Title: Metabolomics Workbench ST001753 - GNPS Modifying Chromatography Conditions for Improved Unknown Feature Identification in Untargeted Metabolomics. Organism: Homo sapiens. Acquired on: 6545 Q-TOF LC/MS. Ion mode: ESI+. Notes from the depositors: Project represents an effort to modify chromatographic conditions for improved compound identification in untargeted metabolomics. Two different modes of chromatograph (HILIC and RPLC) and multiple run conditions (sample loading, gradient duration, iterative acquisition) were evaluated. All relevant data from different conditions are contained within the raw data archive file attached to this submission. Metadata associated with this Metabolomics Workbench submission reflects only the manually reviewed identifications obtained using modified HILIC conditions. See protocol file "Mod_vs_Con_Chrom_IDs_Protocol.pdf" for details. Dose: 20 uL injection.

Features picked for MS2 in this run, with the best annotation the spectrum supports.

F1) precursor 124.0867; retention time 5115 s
42.035 (42, C2H4N+ (loss of C4H6N2)), 70.029 (17), 79.041 (19, C5H5N+•), 81.056 (5), 81.069 (8), 83.061 (100, C4H7N2+ (loss of C2H3N)), 107.060 (6, C6H7N2+ (loss of NH3)), 124.088 (85, C6H10N3+ (precursor))
Annotation?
Ion formula C6H10N3+; adduct and structure open. Estimated probability 1.00.

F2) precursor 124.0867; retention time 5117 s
42.034 (100, C2H4N+ (loss of C4H6N2)), 67.055 (14), 83.061 (74, C4H7N2+ (loss of C2H3N)), 107.070 (40), 124.087 (59, C6H10N3+ (precursor))
Identity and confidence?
Ion formula C6H10N3+; adduct and structure open. Estimated probability 1.00.

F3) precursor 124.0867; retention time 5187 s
42.034 (49, C2H4N+ (loss of C4H6N2)), 44.020 (7), 79.052 (3), 81.057 (11), 83.062 (5), 96.081 (3), 106.062 (11), 124.086 (100, C6H10N3+ (precursor))
Best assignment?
Ion C6H10N3+, likely [M+H]+ of C6H9N3; structure open. Estimated probability 0.95.
Chance of each structure for C6H9N3 [M+H]+: 2,4,6-trimethyl-1,3,5-triazine, Cc1nc(C)nc(C)n1, p=12%; not listed, p=88%

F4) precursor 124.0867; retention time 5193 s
42.034 (23, C2H4N+ (loss of C4H6N2)), 58.037 (24), 66.032 (10), 83.061 (100, C4H7N2+ (loss of C2H3N)), 91.051 (25), 124.086 (62, C6H10N3+ (precursor))
Annotation?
Ion formula C6H10N3+; adduct and structure open. Estimated probability 1.00.

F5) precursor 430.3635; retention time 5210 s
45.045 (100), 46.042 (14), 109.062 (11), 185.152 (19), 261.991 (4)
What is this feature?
No confident match or formula.

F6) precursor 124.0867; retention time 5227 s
42.033 (50, C2H4N+ (loss of C4H6N2)), 43.054 (11, C3H7+ (loss of C3H3N3)), 69.044 (17), 82.946 (17), 83.060 (100, C4H7N2+ (loss of C2H3N)), 94.027 (23), 124.087 (88, C6H10N3+ (precursor))
Identity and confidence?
Ion formula C6H10N3+; adduct and structure open. Estimated probability 1.00.

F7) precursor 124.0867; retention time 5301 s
42.034 (100, C2H4N+ (loss of C4H6N2)), 83.061 (49, C4H7N2+ (loss of C2H3N)), 107.058 (6), 124.088 (26, C6H10N3+ (precursor))
Annotation?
Ion formula C6H10N3+; adduct and structure open. Estimated probability 1.00.

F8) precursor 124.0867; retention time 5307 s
42.034 (100, C2H4N+ (loss of C4H6N2)), 66.034 (14, C4H4N+ (loss of C2H6N2)), 69.044 (9, C3H5N2+ (loss of C3H5N)), 83.060 (36, C4H7N2+ (loss of C2H3N)), 96.056 (12, C4H6N3+ (loss of C2H4)), 107.058 (5), 124.086 (42, C6H10N3+ (precursor))
What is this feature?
Ion formula C6H10N3+; adduct and structure open. Estimated probability 0.98.

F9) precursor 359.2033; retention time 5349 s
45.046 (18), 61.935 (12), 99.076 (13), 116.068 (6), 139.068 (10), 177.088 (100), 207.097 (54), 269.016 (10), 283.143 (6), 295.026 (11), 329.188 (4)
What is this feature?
No annotation.

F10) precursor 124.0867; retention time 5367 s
41.039 (26, C3H5+ (loss of C3H5N3)), 42.034 (31, C2H4N+ (loss of C4H6N2)), 83.060 (16, C4H7N2+ (loss of C2H3N)), 124.087 (100, C6H10N3+ (precursor))
What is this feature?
Ion formula C6H10N3+; adduct and structure open. Estimated probability 1.00.

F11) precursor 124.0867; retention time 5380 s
42.034 (42, C2H4N+ (loss of C4H6N2)), 56.048 (7), 79.053 (23), 83.061 (75, C4H7N2+ (loss of C2H3N)), 124.087 (100, C6H10N3+ (precursor))
Annotation?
Ion formula C6H10N3+; adduct and structure open. Estimated probability 1.00.

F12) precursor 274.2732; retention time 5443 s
69.070 (14, C5H9+), 70.065 (38), 86.097 (10), 88.076 (15), 90.090 (6), 106.086 (36), 122.099 (3), 183.104 (3), 230.241 (2), 256.265 (10), 274.274 (100, C16H36NO2+ (precursor))
What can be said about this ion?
Ion formula C16H36NO2+; adduct and structure open. Estimated probability 1.00.

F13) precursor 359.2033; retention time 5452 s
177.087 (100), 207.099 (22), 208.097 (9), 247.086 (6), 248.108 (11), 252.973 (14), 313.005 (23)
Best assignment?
Not annotated.

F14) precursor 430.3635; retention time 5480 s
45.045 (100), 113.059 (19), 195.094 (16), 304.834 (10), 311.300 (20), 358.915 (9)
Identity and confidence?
Not annotated.

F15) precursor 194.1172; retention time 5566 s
58.065 (7, C3H8N+), 107.047 (53), 135.044 (100, C8H7O2+ (loss of C3H9N))
Annotation?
Ion formula C11H16NO2+; adduct and structure open. Estimated probability 1.00.

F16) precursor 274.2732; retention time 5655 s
44.050 (14), 57.070 (12, C4H9+), 70.065 (3), 85.102 (10, C6H13+), 88.075 (29), 88.113 (1), 177.095 (6), 256.257 (15), 256.879 (4), 274.273 (100, C16H36NO2+ (precursor))
Annotation?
Ion formula C16H36NO2+; adduct and structure open. Estimated probability 1.00.

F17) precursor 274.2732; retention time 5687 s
43.055 (13, C3H7+), 57.070 (10, C4H9+), 85.100 (23), 88.076 (78), 256.188 (7), 256.265 (24), 274.273 (100, C16H36NO2+ (precursor))
Identity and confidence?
Ion formula C16H36NO2+; adduct and structure open. Estimated probability 1.00.

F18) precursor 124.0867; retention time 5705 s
42.024 (18), 42.035 (100, C2H4N+ (loss of C4H6N2)), 56.049 (7, C3H6N+ (loss of C3H4N2)), 83.059 (12, C4H7N2+ (loss of C2H3N)), 107.063 (13), 124.088 (33, C6H10N3+ (precursor))
Which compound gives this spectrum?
Ion C6H10N3+, likely [M+H]+ of C6H9N3; structure open. Estimated probability 0.98.
Chance of each structure for C6H9N3 [M+H]+: 3,3'-Iminobispropanenitrile, N#CCCNCCC#N, p=41%; benzene-1,3,5-triamine, Nc1cc(N)cc(N)c1, p=6%; not listed, p=53%
